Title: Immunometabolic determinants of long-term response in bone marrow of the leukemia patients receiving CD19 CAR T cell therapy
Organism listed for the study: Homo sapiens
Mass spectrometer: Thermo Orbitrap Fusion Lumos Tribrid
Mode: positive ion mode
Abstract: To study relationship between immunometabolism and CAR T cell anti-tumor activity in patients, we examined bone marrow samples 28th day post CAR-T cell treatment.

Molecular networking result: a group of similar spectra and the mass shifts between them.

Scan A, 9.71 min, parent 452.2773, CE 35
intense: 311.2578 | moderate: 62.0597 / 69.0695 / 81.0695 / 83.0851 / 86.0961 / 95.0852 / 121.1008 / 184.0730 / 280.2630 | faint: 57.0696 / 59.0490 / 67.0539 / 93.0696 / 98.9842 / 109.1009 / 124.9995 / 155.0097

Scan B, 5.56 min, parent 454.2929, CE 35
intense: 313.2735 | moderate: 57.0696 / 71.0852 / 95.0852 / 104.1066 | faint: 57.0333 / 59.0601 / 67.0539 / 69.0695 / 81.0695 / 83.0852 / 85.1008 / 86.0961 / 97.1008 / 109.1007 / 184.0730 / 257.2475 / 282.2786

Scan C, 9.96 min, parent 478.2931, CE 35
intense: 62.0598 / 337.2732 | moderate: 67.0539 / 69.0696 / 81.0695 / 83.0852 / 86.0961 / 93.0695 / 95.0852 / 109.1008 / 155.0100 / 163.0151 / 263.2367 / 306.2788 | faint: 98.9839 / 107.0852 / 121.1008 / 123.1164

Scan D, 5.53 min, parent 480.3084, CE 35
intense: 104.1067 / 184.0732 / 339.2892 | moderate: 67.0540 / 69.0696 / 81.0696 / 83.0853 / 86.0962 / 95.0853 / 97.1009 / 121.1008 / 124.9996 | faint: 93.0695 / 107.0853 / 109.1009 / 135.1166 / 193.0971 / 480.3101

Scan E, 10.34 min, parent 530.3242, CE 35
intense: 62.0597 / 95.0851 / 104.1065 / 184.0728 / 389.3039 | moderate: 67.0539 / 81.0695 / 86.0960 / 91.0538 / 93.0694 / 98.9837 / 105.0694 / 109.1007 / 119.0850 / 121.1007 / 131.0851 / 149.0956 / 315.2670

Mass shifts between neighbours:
D = B +C2H2 (26.0156)
B = A +H2 (2.0156)
E = D +C4H2 (50.0157)
C = A +C2H2 (26.0158)

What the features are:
B: Fragment formulas: 313.2735 C19H37O3+, 57.0696 C4H9+. Fragments are those of a lysophosphatidylethanolamine. Mass fits LPE 16:0, C21H44NO7P, as [M+H]+.
D: Ion formula C23H47NO7P+; adduct and structure open.
A: Ion formula C21H43NO7P+; adduct and structure open.
E: Ion formula C27H49NO7P+; adduct and structure open.
C: [M+H]+ of LPE 18:2, C23H44NO7P (rule-based lipid annotation).
